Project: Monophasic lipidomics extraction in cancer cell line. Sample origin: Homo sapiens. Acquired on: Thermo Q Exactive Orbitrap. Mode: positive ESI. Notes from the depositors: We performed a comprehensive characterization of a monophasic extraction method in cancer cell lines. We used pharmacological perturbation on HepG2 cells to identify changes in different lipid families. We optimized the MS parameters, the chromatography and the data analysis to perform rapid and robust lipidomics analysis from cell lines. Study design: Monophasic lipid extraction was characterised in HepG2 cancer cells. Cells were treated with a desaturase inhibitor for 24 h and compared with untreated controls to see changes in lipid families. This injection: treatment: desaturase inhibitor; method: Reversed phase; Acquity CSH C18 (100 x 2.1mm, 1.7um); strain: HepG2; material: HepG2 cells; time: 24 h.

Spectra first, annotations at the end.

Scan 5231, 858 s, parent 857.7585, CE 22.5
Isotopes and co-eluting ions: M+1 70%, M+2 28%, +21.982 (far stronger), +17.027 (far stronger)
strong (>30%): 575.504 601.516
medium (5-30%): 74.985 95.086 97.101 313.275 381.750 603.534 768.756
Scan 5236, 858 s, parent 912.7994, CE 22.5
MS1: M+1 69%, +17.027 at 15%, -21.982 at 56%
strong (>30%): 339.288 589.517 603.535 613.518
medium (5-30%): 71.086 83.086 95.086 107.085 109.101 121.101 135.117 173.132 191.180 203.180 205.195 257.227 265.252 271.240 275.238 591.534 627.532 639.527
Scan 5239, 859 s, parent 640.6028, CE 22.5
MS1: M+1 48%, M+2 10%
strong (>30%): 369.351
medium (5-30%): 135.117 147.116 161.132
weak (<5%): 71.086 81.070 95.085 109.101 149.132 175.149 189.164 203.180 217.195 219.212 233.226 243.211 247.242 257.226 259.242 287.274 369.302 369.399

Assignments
5231 (857.7585): Tentative composition C55H101O6+.
Peaks: 603.534 C39H71O4+; 601.516 C39H69O4+; 575.504 C37H67O4+; 313.275 C19H37O3+; 97.101 C7H13+; 95.086 C7H11+
5236 (912.7994): triacylglycerol; TG 55:5; C58H102O6; [M+NH4]+.
Peaks: 627.532 C41H71O4+; 613.518 C40H69O4+; 603.535 C39H71O4+; 591.534 C38H71O4+; 589.517 C38H69O4+; 339.288 C21H39O3+; 275.238 C19H31O+; 265.252 C18H33O+; 257.227 C19H29+; 205.195 C15H25+; 203.180 C15H23+; 191.180 C14H23+; 173.132 C13H17+; 135.117 C10H15+; 121.101 C9H13+; 109.101 C8H13+; 107.085 C8H11+; 95.086 C7H11+; 83.086 C6H11+; 71.086 C5H11+
5239 (640.6028): Lipid: CE 16:1 (C43H74O2, [M+NH4]+).
Peaks: 369.351 C27H45+; 243.211 C18H27+; 161.132 C12H17+; 149.132 C11H17+; 147.116 C11H15+; 135.117 C10H15+
